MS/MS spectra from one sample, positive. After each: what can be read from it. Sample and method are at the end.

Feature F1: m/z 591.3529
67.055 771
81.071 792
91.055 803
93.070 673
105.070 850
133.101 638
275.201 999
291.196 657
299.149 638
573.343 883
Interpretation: Best ion formula, uncertain: C33H51O9+. CE 27.5.
Peak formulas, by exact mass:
  573.343 C33H49O8+ (loss of H2O)
  299.149 C15H23O6+
  291.196 C18H27O3+
  275.201 C18H27O2+
  133.101 C10H13+
  105.070 C8H9+
  93.070 C7H9+
  91.055 C7H7+
  81.071 C6H9+
  67.055 C5H7+

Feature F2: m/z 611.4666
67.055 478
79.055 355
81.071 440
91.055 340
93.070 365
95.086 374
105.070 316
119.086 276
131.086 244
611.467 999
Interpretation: Ion formula C39H63O5+; adduct and structure open. CE 27.5.
Peak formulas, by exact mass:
  611.467 C39H63O5+ precursor
  131.086 C10H11+
  119.086 C9H11+
  105.070 C8H9+
  95.086 C7H11+
  93.070 C7H9+
  91.055 C7H7+
  81.071 C6H9+
  79.055 C6H7+
  67.055 C5H7+

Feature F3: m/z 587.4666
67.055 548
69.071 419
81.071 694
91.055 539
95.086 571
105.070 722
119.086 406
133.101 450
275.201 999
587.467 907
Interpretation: Ion formula C37H63O5+; adduct and structure open. CE 27.5.
Peak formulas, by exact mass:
  587.467 C37H63O5+ precursor
  275.201 C18H27O2+
  133.101 C10H13+
  119.086 C9H11+
  105.070 C8H9+
  95.086 C7H11+
  91.055 C7H7+
  81.071 C6H9+
  69.071 C5H9+
  67.055 C5H7+

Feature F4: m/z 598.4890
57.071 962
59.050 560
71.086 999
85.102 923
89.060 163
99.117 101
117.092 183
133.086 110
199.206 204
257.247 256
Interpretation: Likely formula C31H64O9 ([M+NH4]+, ion C31H68NO9+). CE 27.5.
Candidates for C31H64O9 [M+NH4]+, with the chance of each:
  CCCCCCCCCCOCC(C)OCC(C)OCC(C)OCC(C)OCC(C)OCCOCCOCCO (in silico) 0.13
  not listed 0.87
Peak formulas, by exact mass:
  257.247 C16H33O2+
  199.206 C13H27O+
  117.092 C6H13O2+
  99.117 C7H15+
  85.102 C6H13+
  71.086 C5H11+
  59.050 C3H7O+
  57.071 C4H9+

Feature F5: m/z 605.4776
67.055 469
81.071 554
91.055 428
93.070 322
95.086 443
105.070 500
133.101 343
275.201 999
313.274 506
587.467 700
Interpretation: Ion formula C37H65O6+; adduct and structure open. CE 27.5.
Peak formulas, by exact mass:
  587.467 C37H63O5+ (loss of H2O)
  313.274 C19H37O3+
  275.201 C18H27O2+
  133.101 C10H13+
  105.070 C8H9+
  95.086 C7H11+
  93.070 C7H9+
  91.055 C7H7+
  81.071 C6H9+
  67.055 C5H7+

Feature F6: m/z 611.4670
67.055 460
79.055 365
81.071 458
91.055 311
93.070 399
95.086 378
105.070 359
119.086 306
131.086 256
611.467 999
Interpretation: Ion formula C39H63O5+; adduct and structure open. CE 27.5.
Peak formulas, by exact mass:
  611.467 C39H63O5+ precursor
  131.086 C10H11+
  119.086 C9H11+
  105.070 C8H9+
  95.086 C7H11+
  93.070 C7H9+
  91.055 C7H7+
  81.071 C6H9+
  79.055 C6H7+
  67.055 C5H7+

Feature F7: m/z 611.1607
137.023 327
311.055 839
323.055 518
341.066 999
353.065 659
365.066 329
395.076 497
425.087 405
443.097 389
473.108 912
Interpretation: Ion formula C27H31O16+; adduct and structure open. CE 27.5.
Peak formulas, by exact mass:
  473.108 C23H21O11+ (loss of C4H10O5)
  443.097 C22H19O10+ (loss of C5H12O6)
  353.065 C19H13O7+
  341.066 C18H13O7+
  323.055 C18H11O6+
  311.055 C17H11O6+
  137.023 C7H5O3+

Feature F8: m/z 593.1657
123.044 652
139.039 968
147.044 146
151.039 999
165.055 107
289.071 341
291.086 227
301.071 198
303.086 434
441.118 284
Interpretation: Likely formula C31H28O12 ([M+H]+, ion C31H29O12+). CE 27.5.
Candidates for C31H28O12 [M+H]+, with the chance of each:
  8,8'-Methylenebiscatechin, Oc1ccc(C2Oc3c(Cc4c(O)cc(O)c5c4OC(c4ccc(O)c(O)c4)C(O)C5)c(O)cc(O)c3CC2O)cc1O 0.10
  Oc1ccc(C2Oc3cc(O)c(Cc4c(O)cc(O)c5c4OC(c4ccc(O)c(O)c4)C(O)C5)c(O)c3CC2O)cc1O 0.09
  Oc1ccc(C2Oc3cc(O)c(Cc4c(O)cc5c(c4O)CC(O)C(c4ccc(O)c(O)c4)O5)c(O)c3CC2O)cc1O 0.08
  not listed 0.73
Peak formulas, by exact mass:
  441.118 C23H21O9+ (loss of C8H8O3)
  303.086 C16H15O6+
  301.071 C16H13O6+
  291.086 C15H15O6+
  289.071 C15H13O6+
  165.055 C9H9O3+
  151.039 C8H7O3+
  147.044 C9H7O2+
  139.039 C7H7O3+
  123.044 C7H7O2+

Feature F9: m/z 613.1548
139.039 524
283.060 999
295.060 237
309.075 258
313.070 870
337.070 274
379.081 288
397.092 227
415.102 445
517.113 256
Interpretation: Likely formula C30H28O14 ([M+H]+, ion C30H29O14+). CE 27.5.
Peak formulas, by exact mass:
  517.113 C28H21O10+ (loss of C2H8O4)
  415.102 C21H19O9+ (loss of C9H10O5)
  397.092 C21H17O8+
  379.081 C21H15O7+
  337.070 C19H13O6+
  313.070 C17H13O6+
  309.075 C18H13O5+
  295.060 C17H11O5+
  283.060 C16H11O5+
  139.039 C7H7O3+

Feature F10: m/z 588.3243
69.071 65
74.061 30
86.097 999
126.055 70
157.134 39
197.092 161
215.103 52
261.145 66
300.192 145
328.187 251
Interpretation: Likely formula C26H45N5O10 ([M+H]+, ion C26H46N5O10+). CE 27.5.
Candidates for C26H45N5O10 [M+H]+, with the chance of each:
  CCC(C)C(NC(=O)C(C)NC(=O)C(NC(C)=O)C(C)O)C(=O)NC(C(=O)NC(CCC(=O)O)C(=O)O)C(C)CC (in silico) 0.15
  not listed 0.85
Peak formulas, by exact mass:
  328.187 C15H26N3O5+
  300.192 C14H26N3O4+
  261.145 C11H21N2O5+
  215.103 C9H15N2O4+
  197.092 C9H13N2O3+
  126.055 C6H8NO2+
  86.097 C5H12N+
  69.071 C5H9+

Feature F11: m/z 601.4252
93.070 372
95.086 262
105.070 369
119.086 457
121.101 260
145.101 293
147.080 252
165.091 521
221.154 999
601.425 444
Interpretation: Ion formula C40H57O4+; adduct and structure open. Likely class: Prenol lipids. CE 27.5.
Peak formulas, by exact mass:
  601.425 C40H57O4+ precursor
  221.154 C14H21O2+
  165.091 C10H13O2+
  147.080 C10H11O+
  145.101 C11H13+
  121.101 C9H13+
  119.086 C9H11+
  105.070 C8H9+
  95.086 C7H11+
  93.070 C7H9+

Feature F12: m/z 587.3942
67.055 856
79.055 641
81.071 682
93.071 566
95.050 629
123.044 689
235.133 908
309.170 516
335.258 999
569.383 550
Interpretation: Ion formula C35H55O7+; adduct and structure open. CE 27.5.
Peak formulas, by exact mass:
  569.383 C35H53O6+ (loss of H2O)
  335.258 C21H35O3+
  309.170 C17H25O5+
  235.133 C14H19O3+
  123.044 C7H7O2+
  95.050 C6H7O+
  93.071 C7H9+
  81.071 C6H9+
  79.055 C6H7+
  67.055 C5H7+

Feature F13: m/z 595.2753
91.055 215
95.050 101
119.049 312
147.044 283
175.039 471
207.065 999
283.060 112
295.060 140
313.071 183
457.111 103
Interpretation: Ion formula C30H43O12+; adduct and structure open. CE 27.5.
Peak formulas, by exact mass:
  313.071 C17H13O6+
  295.060 C17H11O5+
  283.060 C16H11O5+
  207.065 C11H11O4+
  175.039 C10H7O3+
  147.044 C9H7O2+
  119.049 C8H7O+
  95.050 C6H7O+
  91.055 C7H7+

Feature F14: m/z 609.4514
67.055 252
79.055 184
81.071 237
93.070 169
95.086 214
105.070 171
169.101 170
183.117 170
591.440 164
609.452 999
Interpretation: Ion formula C39H61O5+; adduct and structure open. CE 27.5.
Peak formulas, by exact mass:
  609.452 C39H61O5+ precursor
  591.440 C39H59O4+ (loss of H2O)
  183.117 C14H15+
  169.101 C13H13+
  105.070 C8H9+
  95.086 C7H11+
  93.070 C7H9+
  81.071 C6H9+
  79.055 C6H7+
  67.055 C5H7+

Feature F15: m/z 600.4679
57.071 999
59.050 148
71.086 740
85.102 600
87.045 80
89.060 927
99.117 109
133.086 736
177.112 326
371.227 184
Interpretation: [M+NH4]+ of C30H62O10: Polidocanol, CCCCCCCCCCCCOCCOCCOCCOCCOCCOCCOCCOCCOCCO, or an isomer much like it. CE 27.5.
Candidates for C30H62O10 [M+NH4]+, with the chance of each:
  Polidocanol, CCCCCCCCCCCCOCCOCCOCCOCCOCCOCCOCCOCCOCCO 0.92
  not listed 0.08
Peak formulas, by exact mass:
  371.227 C16H35O9+
  177.112 C8H17O4+
  133.086 C6H13O3+
  99.117 C7H15+
  89.060 C4H9O2+
  87.045 C4H7O2+
  85.102 C6H13+
  71.086 C5H11+
  59.050 C3H7O+
  57.071 C4H9+

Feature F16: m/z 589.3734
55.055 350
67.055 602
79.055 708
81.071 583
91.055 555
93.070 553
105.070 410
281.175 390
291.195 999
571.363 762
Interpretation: Ion formula C34H53O8+; adduct and structure open. CE 27.5.
Peak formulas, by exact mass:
  571.363 C34H51O7+ (loss of H2O)
  291.195 C18H27O3+
  281.175 C16H25O4+
  105.070 C8H9+
  93.070 C7H9+
  91.055 C7H7+
  81.071 C6H9+
  79.055 C6H7+
  67.055 C5H7+
  55.055 C4H7+

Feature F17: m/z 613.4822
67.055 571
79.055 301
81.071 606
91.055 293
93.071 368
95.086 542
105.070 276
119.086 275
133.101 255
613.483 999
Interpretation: Likely formula C39H64O5 ([M+H]+, ion C39H65O5+). CE 27.5.
Peak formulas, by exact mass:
  613.483 C39H65O5+ precursor
  133.101 C10H13+
  119.086 C9H11+
  105.070 C8H9+
  95.086 C7H11+
  93.071 C7H9+
  91.055 C7H7+
  81.071 C6H9+
  79.055 C6H7+
  67.055 C5H7+

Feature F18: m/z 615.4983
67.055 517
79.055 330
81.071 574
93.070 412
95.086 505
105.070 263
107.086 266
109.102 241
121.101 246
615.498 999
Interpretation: Likely formula C39H66O5 ([M+H]+, ion C39H67O5+). Likely class: Glycerolipids. CE 27.5.
Peak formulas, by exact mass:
  615.498 C39H67O5+ precursor
  121.101 C9H13+
  109.102 C8H13+
  107.086 C8H11+
  105.070 C8H9+
  95.086 C7H11+
  93.070 C7H9+
  81.071 C6H9+
  79.055 C6H7+
  67.055 C5H7+

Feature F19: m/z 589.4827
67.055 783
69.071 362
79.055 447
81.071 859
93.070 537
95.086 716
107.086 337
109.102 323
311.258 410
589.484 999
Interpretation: Best ion formula, uncertain: C37H65O5+. CE 27.5.
Peak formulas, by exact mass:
  589.484 C37H65O5+ precursor
  311.258 C19H35O3+
  109.102 C8H13+
  107.086 C8H11+
  95.086 C7H11+
  93.070 C7H9+
  81.071 C6H9+
  79.055 C6H7+
  69.071 C5H9+
  67.055 C5H7+

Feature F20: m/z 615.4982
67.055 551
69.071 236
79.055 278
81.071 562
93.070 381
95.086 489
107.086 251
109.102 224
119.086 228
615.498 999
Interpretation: Likely formula C39H66O5 ([M+H]+, ion C39H67O5+). Likely class: Glycerolipids. CE 27.5.
Peak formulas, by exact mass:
  615.498 C39H67O5+ precursor
  119.086 C9H11+
  109.102 C8H13+
  107.086 C8H11+
  95.086 C7H11+
  93.070 C7H9+
  81.071 C6H9+
  79.055 C6H7+
  69.071 C5H9+
  67.055 C5H7+

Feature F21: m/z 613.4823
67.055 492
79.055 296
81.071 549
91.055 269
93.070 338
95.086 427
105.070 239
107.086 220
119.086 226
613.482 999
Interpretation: Likely formula C39H64O5 ([M+H]+, ion C39H65O5+). CE 27.5.
Peak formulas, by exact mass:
  613.482 C39H65O5+ precursor
  119.086 C9H11+
  107.086 C8H11+
  105.070 C8H9+
  95.086 C7H11+
  93.070 C7H9+
  91.055 C7H7+
  81.071 C6H9+
  79.055 C6H7+
  67.055 C5H7+

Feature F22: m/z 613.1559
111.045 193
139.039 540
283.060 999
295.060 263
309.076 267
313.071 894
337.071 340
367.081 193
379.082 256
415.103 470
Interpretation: Likely formula C30H28O14 ([M+H]+, ion C30H29O14+). CE 27.5.
Peak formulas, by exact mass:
  415.103 C21H19O9+ (loss of C9H10O5)
  379.082 C21H15O7+
  367.081 C20H15O7+
  337.071 C19H13O6+
  313.071 C17H13O6+
  309.076 C18H13O5+
  295.060 C17H11O5+
  283.060 C16H11O5+
  139.039 C7H7O3+
  111.045 C6H7O2+

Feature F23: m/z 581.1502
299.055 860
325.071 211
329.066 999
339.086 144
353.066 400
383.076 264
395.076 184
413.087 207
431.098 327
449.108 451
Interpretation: [M+H]+ of C26H28O15. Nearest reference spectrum 2''-O-beta-D-Xylopyranosylorientin, O=c1cc(-c2ccc(O)c(O)c2)oc2c(C3OC(CO)C(O)C(O)C3OC3OCC(O)C(O)C3O)c(O)cc(O)c12; the fit is partial, so an isomer is as likely. CE 27.5.
Peak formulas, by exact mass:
  449.108 C21H21O11+ (loss of C5H8O4)
  431.098 C21H19O10+ (loss of C5H10O5)
  413.087 C21H17O9+ (loss of C5H12O6)
  383.076 C20H15O8+ (loss of C6H14O7)
  353.066 C19H13O7+
  329.066 C17H13O7+
  325.071 C18H13O6+
  299.055 C16H11O6+

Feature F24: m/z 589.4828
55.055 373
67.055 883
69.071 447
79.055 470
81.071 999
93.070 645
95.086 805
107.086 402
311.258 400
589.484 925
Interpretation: Best ion formula, uncertain: C37H65O5+. CE 27.5.
Peak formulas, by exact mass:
  589.484 C37H65O5+ precursor
  311.258 C19H35O3+
  107.086 C8H11+
  95.086 C7H11+
  93.070 C7H9+
  81.071 C6H9+
  79.055 C6H7+
  69.071 C5H9+
  67.055 C5H7+
  55.055 C4H7+

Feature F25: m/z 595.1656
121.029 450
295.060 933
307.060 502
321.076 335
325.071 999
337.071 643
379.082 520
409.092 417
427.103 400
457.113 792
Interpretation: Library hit: Vicenin 2; C27H30O15; [M+H]+; O=c1cc(-c2ccc(O)cc2)oc2c(C3OC(CO)C(O)C(O)C3O)c(O)c(C3OC(CO)C(O)C(O)C3O)c(O)c12. Alternative with the same formula: 5,7-dihydroxy-3-(4-hydroxyphenyl)-6,8-bis[3,4,5-trihydroxy-6-(hydroxymethyl)oxan-2-yl]chromen-4-one (O=c1c(-c2ccc(O)cc2)coc2c(C3OC(CO)C(O)C(O)C3O)c(O)c(C3OC(CO)C(O)C(O)C3O)c(O)c12). CE 27.5.
Peak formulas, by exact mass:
  457.113 C23H21O10+ (loss of C4H10O5)
  427.103 C22H19O9+ (loss of C5H12O6)
  337.071 C19H13O6+
  325.071 C18H13O6+
  321.076 C19H13O5+
  307.060 C18H11O5+
  295.060 C17H11O5+
  121.029 C7H5O2+

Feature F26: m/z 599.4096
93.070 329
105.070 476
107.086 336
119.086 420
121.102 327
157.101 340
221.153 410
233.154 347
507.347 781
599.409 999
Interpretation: Ion formula C40H55O4+; adduct and structure open. CE 27.5.
Peak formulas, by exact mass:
  599.409 C40H55O4+ precursor
  507.347 C33H47O4+ (loss of C7H8)
  233.154 C15H21O2+
  221.153 C14H21O2+
  157.101 C12H13+
  121.102 C9H13+
  119.086 C9H11+
  107.086 C8H11+
  105.070 C8H9+
  93.070 C7H9+

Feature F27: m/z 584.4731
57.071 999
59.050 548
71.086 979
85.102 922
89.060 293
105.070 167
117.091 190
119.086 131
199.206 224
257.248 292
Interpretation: Likely formula C30H62O9 ([M+NH4]+, ion C30H66NO9+). CE 27.5.
Candidates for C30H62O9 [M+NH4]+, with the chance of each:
  CCCCCCCCCCOCC(C)OCC(C)OCC(C)OCC(C)OCCOCCOCCOCCO (in silico) 0.22
  not listed 0.78
Peak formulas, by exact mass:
  257.248 C16H33O2+
  199.206 C13H27O+
  119.086 C9H11+
  117.091 C6H13O2+
  105.070 C8H9+
  89.060 C4H9O2+
  85.102 C6H13+
  71.086 C5H11+
  59.050 C3H7O+
  57.071 C4H9+

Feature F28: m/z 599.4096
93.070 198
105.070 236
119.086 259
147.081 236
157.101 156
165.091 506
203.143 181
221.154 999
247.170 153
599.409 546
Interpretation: Ion formula C40H55O4+; adduct and structure open. Likely class: Prenol lipids. CE 27.5.
Peak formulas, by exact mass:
  599.409 C40H55O4+ precursor
  247.170 C16H23O2+
  221.154 C14H21O2+
  203.143 C14H19O+
  165.091 C10H13O2+
  157.101 C12H13+
  147.081 C10H11O+
  119.086 C9H11+
  105.070 C8H9+
  93.070 C7H9+

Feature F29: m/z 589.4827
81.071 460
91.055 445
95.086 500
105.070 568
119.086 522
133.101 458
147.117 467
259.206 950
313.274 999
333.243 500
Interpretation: Likely formula C37H64O5 ([M+H]+, ion C37H65O5+). CE 27.5.
Peak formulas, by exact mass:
  333.243 C21H33O3+
  313.274 C19H37O3+
  259.206 C18H27O+
  147.117 C11H15+
  133.101 C10H13+
  119.086 C9H11+
  105.070 C8H9+
  95.086 C7H11+
  91.055 C7H7+
  81.071 C6H9+

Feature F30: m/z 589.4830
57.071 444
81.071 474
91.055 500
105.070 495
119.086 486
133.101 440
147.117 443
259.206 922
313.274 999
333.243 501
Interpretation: Likely formula C37H64O5 ([M+H]+, ion C37H65O5+). CE 27.5.
Peak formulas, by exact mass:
  333.243 C21H33O3+
  313.274 C19H37O3+
  259.206 C18H27O+
  147.117 C11H15+
  133.101 C10H13+
  119.086 C9H11+
  105.070 C8H9+
  91.055 C7H7+
  81.071 C6H9+
  57.071 C4H9+

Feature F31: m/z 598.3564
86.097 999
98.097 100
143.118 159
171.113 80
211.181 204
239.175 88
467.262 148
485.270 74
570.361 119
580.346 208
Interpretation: Likely formula C27H47N7O8 ([M+H]+, ion C27H48N7O8+). CE 27.5.
Peak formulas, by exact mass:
  580.346 C27H46N7O7+ (loss of H2O)
  570.361 C26H48N7O7+ (loss of CO)
  467.262 C21H35N6O6+ (loss of C6H13NO2)
  239.175 C13H23N2O2+
  211.181 C12H23N2O+
  171.113 C8H15N2O2+
  143.118 C7H15N2O+
  98.097 C6H12N+
  86.097 C5H12N+

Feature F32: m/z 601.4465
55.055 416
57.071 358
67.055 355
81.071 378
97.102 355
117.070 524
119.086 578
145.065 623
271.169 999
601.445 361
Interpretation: Best ion formula, uncertain: C37H61O6+. CE 27.5.
Peak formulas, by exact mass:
  601.445 C37H61O6+ precursor
  271.169 C18H23O2+
  145.065 C10H9O+
  119.086 C9H11+
  117.070 C9H9+
  97.102 C7H13+
  81.071 C6H9+
  67.055 C5H7+
  57.071 C4H9+
  55.055 C4H7+

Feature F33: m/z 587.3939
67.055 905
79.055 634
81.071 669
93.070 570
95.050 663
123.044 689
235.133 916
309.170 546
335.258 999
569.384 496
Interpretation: Ion formula C35H55O7+; adduct and structure open. CE 27.5.
Peak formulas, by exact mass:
  569.384 C35H53O6+ (loss of H2O)
  335.258 C21H35O3+
  309.170 C17H25O5+
  235.133 C14H19O3+
  123.044 C7H7O2+
  95.050 C6H7O+
  93.070 C7H9+
  81.071 C6H9+
  79.055 C6H7+
  67.055 C5H7+

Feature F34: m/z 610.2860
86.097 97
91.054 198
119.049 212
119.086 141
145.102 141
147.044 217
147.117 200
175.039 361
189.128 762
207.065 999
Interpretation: Likely formula C30H40O12 ([M+NH4]+, ion C30H44NO12+). CE 27.5.
Peak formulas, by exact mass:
  207.065 C11H11O4+
  189.128 C13H17O+
  175.039 C10H7O3+
  147.117 C11H15+
  147.044 C9H7O2+
  145.102 C11H13+
  119.086 C9H11+
  119.049 C8H7O+
  91.054 C7H7+

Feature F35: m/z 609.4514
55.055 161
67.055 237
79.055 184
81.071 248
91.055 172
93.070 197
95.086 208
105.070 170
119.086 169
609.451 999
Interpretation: Ion formula C39H61O5+; adduct and structure open. CE 27.5.
Peak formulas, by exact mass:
  609.451 C39H61O5+ precursor
  119.086 C9H11+
  105.070 C8H9+
  95.086 C7H11+
  93.070 C7H9+
  91.055 C7H7+
  81.071 C6H9+
  79.055 C6H7+
  67.055 C5H7+
  55.055 C4H7+

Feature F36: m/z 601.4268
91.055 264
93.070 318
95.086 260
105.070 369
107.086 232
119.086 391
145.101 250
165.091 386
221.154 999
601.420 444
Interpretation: Ion formula C40H57O4+; adduct and structure open. CE 27.5.
Peak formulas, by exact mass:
  601.420 C40H57O4+ precursor
  221.154 C14H21O2+
  165.091 C10H13O2+
  145.101 C11H13+
  119.086 C9H11+
  107.086 C8H11+
  105.070 C8H9+
  95.086 C7H11+
  93.070 C7H9+
  91.055 C7H7+

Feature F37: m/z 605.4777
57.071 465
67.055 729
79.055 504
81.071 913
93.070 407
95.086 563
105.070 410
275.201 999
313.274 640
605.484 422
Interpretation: Ion formula C37H65O6+; adduct and structure open. CE 27.5.
Peak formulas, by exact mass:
  605.484 C37H65O6+ precursor
  313.274 C19H37O3+
  275.201 C18H27O2+
  105.070 C8H9+
  95.086 C7H11+
  93.070 C7H9+
  81.071 C6H9+
  79.055 C6H7+
  67.055 C5H7+
  57.071 C4H9+

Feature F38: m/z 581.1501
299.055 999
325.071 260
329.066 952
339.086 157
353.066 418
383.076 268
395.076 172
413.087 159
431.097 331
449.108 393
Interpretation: Ion formula C26H29O15+; adduct and structure open. CE 27.5.
Peak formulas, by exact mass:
  449.108 C21H21O11+ (loss of C5H8O4)
  431.097 C21H19O10+ (loss of C5H10O5)
  413.087 C21H17O9+ (loss of C5H12O6)
  383.076 C20H15O8+ (loss of C6H14O7)
  353.066 C19H13O7+
  339.086 C19H15O6+
  329.066 C17H13O7+
  325.071 C18H13O6+
  299.055 C16H11O6+

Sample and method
Organism listed for the study: Tamarindus indica
Instrument: Q Exactive
Project: Reference metabolome of Tamarindus indica, several tissues, redundant spectra removed
